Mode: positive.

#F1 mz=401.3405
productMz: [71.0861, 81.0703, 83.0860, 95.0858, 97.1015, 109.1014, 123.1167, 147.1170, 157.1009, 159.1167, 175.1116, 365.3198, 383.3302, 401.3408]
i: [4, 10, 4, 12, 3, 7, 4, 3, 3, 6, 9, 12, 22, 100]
annotation: [null, "C6H9+", "C6H11+", "C7H11+", null, "C8H13+", "C9H15+", "C11H15+", "C12H13+", "C12H15+", "C12H15O+", "C27H41+ (loss of 2 H2O)", "C27H43O+ (loss of H2O)", "C27H45O2+ precursor"]
Interpretation: [M+H]+ of C27H44O2. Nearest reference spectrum 7-Oxocholesterol, CC(C)CCCC(C)C1CCC2C3C(=O)C=C4CC(O)CCC4(C)C3CCC12C; the fit is partial, so an isomer is as likely. Belongs to Lipids and lipid-like molecules / Steroids and steroid derivatives. RT 832 s.

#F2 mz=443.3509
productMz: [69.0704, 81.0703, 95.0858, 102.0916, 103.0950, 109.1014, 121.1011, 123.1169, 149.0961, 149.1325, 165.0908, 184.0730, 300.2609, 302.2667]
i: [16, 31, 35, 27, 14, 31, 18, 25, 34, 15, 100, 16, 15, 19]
annotation: ["C5H9+", "C6H9+", "C7H11+", null, null, "C8H13+", "C9H13+", "C9H15+", "C10H13O+", "C11H17+", "C10H13O2+", null, null, null]
Interpretation: The ion is C29H47O3+. RT 831 s.
Chance of each structure for C29H46O3 [M+H]+: CC(C)=CCCC(C)=CCCC(C)=CCCC(C)(O)CCc1c(C)c(O)c(C)c(C)c1O 0.09; CC(C)=CCCC(C)=CCCC(C)=CCCC(C)(O)CCc1c(C)c(C)c(O)c(O)c1C 0.06; CCC(C)=CCCC(C)=CCCC(C)=CCC(C)(O)CCc1c(C)c(O)c(C)c(C)c1O 0.04; something else 0.81

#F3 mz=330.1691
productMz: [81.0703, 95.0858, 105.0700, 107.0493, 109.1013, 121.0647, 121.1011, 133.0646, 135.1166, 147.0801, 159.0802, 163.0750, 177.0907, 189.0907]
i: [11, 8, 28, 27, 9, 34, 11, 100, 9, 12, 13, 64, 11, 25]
annotation: ["C6H9+", "C7H11+", "C8H9+", "C7H7O+", "C8H13+", "C8H9O+", "C9H13+", "C9H9O+", "C10H15+", "C10H11O+", "C11H11O+", "C10H11O2+", "C11H13O2+", "C12H13O2+"]
Interpretation: The ion is C19H24NO4+. Likely class: Benzene and substituted derivatives. RT 826 s.

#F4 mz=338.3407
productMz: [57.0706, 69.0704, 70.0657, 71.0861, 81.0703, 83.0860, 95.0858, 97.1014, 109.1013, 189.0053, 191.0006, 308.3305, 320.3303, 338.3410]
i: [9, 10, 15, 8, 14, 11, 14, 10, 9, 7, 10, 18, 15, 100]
annotation: ["C4H9+", "C5H9+", "C4H8N+", "C5H11+", "C6H9+", "C6H11+", "C7H11+", "C7H13+", "C8H13+", null, null, "C21H42N+ (loss of CH2O)", "C22H42N+ (loss of H2O)", "C22H44NO+ precursor"]
Interpretation: The ion is C22H44NO+. RT 829 s.

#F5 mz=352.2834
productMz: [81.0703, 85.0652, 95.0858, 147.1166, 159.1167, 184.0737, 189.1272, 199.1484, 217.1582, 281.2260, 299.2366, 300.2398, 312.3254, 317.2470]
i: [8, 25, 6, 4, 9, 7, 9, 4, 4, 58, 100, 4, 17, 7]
annotation: ["C6H9+", "C5H9O+", "C7H11+", "C11H15+", "C12H15+", null, "C13H17O+", null, null, "C21H29+ (loss of H9NO3)", "C21H31O+ (loss of 2 H2O + NH3)", null, null, "C21H33O2+ (loss of H2O + NH3)"]
Interpretation: Level 3: related to the [M+NH4]+ ion of cholestan-6-oxo-3,5-diol (LMST01010126), CC(C)CCCC(C)C1CCC2C3CC(=O)C4(O)CC(O)CCC4(C)C3CCC12C, with -C6H12 (-84.0939 Da). (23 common, 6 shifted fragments) Formula C21H34O3, [M+NH4]+. The link is tentative. RT 834 s.

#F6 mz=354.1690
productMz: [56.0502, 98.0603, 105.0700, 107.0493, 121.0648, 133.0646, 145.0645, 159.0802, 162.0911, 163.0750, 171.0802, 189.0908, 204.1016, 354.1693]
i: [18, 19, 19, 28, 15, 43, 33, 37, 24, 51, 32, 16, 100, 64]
annotation: ["C3H6N+", "C5H8NO+", "C8H9+", "C7H7O+", "C8H9O+", "C9H9O+", "C10H9O+", "C11H11O+", "C10H12NO+", "C10H11O2+", "C12H11O+", "C12H13O2+", "C12H14NO2+", "C21H24NO4+ precursor"]
Interpretation: The ion is C21H24NO4+. RT 828 s.

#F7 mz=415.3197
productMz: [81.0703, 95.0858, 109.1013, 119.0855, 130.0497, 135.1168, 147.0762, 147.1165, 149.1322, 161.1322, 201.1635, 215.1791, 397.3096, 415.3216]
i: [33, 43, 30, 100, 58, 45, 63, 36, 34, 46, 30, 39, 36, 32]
annotation: ["C6H9+", "C7H11+", "C8H13+", "C9H11+", null, "C10H15+", null, "C11H15+", "C11H17+", "C12H17+", "C15H21+", "C16H23+", "C27H41O2+ (loss of H2O)", "C27H43O3+ precursor"]
Interpretation: The ion is C27H43O3+. Likely class: Steroids and steroid derivatives. RT 834 s.
Chance of each structure for C27H46O5 [M+H-2H2O]+: 3alpha,7alpha,24-trihydroxy-5beta-cholestan-26-oic acid, CC(CCC(O)C(C)C(=O)O)C1CCC2C3C(O)CC4CC(O)CCC4(C)C3CCC12C 0.25; CC(CCC(O)C(C)C(=O)O)C1CCC2C3CC(O)C4CC(O)CCC4(C)C3CCC12C 0.10; 3alpha,12alpha,24R-Trihydroxy-5beta-cholestan-26-oic acid, CC(CCC(O)C(C)C(=O)O)C1CCC2C3CCC4CC(O)CCC4(C)C3CC(O)C12C 0.05; something else 0.60

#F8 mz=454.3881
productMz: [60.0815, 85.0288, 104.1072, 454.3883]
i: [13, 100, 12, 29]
annotation: ["C3H10N+", "C4H5O2+", "C5H14NO+", "C27H52NO4+ precursor"]
Interpretation: CAR 20:1, C27H51NO4, [M+H]+; acylcarnitine by its class-specific fragments. The chain is known only by its carbons and double bonds. RT 833 s.

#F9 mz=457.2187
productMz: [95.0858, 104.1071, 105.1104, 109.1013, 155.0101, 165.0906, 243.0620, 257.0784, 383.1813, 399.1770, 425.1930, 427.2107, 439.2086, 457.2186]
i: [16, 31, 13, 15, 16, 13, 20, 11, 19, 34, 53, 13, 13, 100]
annotation: ["C7H11+", null, null, "C8H13+", null, "C10H13O2+", "C12H12NaO4+", "C13H14NaO4+", null, "C21H28NaO6+ (loss of C3H6O)", "C23H30NaO6+ (loss of CH4O)", null, "C24H32NaO6+ (loss of H2O)", "C24H34NaO7+ precursor"]
Interpretation: Ion C24H34NaO7+, likely [M+Na]+ of C24H34O7; structure open. RT 829 s.

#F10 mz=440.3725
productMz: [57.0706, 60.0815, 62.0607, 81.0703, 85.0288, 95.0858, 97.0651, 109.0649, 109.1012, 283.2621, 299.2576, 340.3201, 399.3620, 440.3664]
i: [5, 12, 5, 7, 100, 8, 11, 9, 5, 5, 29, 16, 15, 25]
annotation: ["C4H9+", "C3H10N+", "C2H8NO+", "C6H9+", "C4H5O2+", "C7H11+", "C6H9O+", "C7H9O+", "C8H13+", "C18H35O2+", "C18H35O3+", "C21H42NO2+", null, null]
Interpretation: The ion is C26H50NO4+. Likely class: Fatty Acyls. RT 825 s.

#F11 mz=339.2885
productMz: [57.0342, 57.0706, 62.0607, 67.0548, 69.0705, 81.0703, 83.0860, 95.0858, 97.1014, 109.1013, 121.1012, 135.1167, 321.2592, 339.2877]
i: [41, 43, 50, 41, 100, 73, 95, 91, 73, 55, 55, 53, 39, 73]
annotation: ["C3H5O+", "C4H9+", null, "C5H7+", "C5H9+", "C6H9+", "C6H11+", "C7H11+", "C7H13+", "C8H13+", "C9H13+", "C10H15+", null, "C21H39O3+ precursor"]
Interpretation: Ion C21H39O3+, likely [M+H-H2O]+ of C21H40O4; structure open. Likely class: Glycerolipids. RT 834 s.

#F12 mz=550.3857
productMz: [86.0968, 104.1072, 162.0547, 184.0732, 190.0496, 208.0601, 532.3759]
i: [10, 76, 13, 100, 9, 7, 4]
annotation: ["C5H12N+", "C5H14NO+", "C9H8NO2+", "C5H15NO4P+", "C10H8NO3+", "C10H10NO4+", "C28H55NO6P+ (loss of H2O)"]
Interpretation: Lipid: LPC 20:1 (C28H56NO7P, [M+H]+). The chain is known only by its carbons and double bonds. RT 830 s.

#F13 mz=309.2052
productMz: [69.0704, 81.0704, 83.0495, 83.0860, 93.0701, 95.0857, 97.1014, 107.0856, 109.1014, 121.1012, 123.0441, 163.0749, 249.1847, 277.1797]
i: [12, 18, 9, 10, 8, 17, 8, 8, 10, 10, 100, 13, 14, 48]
annotation: ["C5H9+", "C6H9+", "C5H7O+", "C6H11+", "C7H9+", "C7H11+", "C7H13+", "C8H11+", "C8H13+", "C9H13+", "C7H7O2+", "C10H11O2+", "C16H25O2+ (loss of C2H4O2)", "C17H25O3+ (loss of CH4O)"]
Interpretation: Level 4: C18H29O4+. RT 836 s.

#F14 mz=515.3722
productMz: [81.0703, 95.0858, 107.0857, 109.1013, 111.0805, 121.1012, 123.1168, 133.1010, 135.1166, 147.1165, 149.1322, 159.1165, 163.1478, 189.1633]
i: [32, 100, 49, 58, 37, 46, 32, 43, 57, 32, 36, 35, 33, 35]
annotation: ["C6H9+", "C7H11+", "C8H11+", "C8H13+", "C7H11O+", "C9H13+", "C9H15+", "C10H13+", "C10H15+", "C11H15+", "C11H17+", "C12H15+", "C12H19+", "C14H21+"]
Interpretation: The ion is C32H51O5+. Likely class: Prenol lipids. RT 827 s.

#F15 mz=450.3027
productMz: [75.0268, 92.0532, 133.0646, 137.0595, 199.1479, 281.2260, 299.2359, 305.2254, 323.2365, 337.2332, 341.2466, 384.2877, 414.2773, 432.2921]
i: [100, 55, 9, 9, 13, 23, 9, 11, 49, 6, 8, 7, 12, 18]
annotation: ["C3H7S+", "C3H10NS+", "C9H9O+", "C8H9O2+", "C15H19+", "C21H29+", "C21H31O+", "C23H29+", "C23H31O+", null, "C23H33O2+", null, null, "C26H42NO2S+ (loss of H2O)"]
Interpretation: Ion C26H44NO3S+, likely [M+H]+ of C26H43NO3S; structure open. Likely class: Steroids and steroid derivatives. RT 826 s.
Chance of each structure for C26H43NO3S [M+H]+: CSCCNC(=O)CC(C)C1CCC2C3C(O)CC4CC(=O)CCC4(C)C3CCC12C (in silico) 0.20; something else 0.80

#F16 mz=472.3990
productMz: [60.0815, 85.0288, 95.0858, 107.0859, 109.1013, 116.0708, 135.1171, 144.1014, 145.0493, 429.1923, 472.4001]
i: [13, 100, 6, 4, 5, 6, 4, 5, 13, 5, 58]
annotation: ["C3H10N+", "C4H5O2+", "C7H11+", "C8H11+", "C8H13+", "C5H10NO2+", "C10H15+", "C7H14NO2+", "C6H9O4+", null, "C27H54NO5+ precursor"]
Interpretation: Fragments are those of a acylcarnitine. Mass fits CAR 20:0;O, C27H53NO5, as [M+H]+. RT 831 s.

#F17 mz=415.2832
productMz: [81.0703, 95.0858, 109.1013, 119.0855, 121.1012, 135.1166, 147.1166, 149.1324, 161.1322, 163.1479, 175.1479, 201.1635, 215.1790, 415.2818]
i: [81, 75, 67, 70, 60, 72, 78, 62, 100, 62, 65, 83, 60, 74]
annotation: [null, "C7H11+", "C8H13+", "C9H11+", "C9H13+", "C10H15+", "C11H15+", "C11H17+", "C12H17+", "C12H19+", "C13H19+", "C15H21+", "C16H23+", "C26H39O4+ precursor"]
Interpretation: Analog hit: a known compound | COC(=O)C(O)CC(C)C1CCC2C3CCC4CC(O)CCC4(C)C3CC(O)C12C | [M+H-2H2O]+ | delta +27.9949 | +CO. 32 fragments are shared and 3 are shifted. That gives C26H39O4+. The formula is firmer than the structure. RT 831 s.

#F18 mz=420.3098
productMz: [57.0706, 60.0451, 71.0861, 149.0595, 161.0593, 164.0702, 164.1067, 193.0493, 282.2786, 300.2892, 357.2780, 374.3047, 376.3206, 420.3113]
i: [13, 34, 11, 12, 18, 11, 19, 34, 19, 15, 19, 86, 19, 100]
annotation: ["C4H9+", "C2H6NO+", "C5H11+", "C9H9O2+", "C10H9O2+", "C9H10NO2+", "C10H14NO+", "C10H9O4+", "C18H36NO+", "C18H38NO2+", "C24H37O2+ (loss of CH5NO2)", "C24H40NO2+ (loss of CH2O2)", "C24H42NO2+ (loss of CO2)", "C25H42NO4+ precursor"]
Interpretation: The ion is C25H42NO4+. RT 828 s.

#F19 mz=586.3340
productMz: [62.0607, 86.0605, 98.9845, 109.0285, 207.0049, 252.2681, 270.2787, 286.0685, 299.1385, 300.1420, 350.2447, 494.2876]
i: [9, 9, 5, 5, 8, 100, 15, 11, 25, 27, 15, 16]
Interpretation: Not annotated. RT 834 s.

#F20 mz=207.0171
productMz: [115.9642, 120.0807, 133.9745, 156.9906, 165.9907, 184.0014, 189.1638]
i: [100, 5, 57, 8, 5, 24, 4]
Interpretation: Unassigned. RT 832 s.

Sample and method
Species: Mus musculus
Treatment: high-fat diet
Data set: The effect of Hyperoside in High-fat Fed mus on Metabolism
Tags: hyperin, intestinal flora, transcriptomics, metabolomics
Accession: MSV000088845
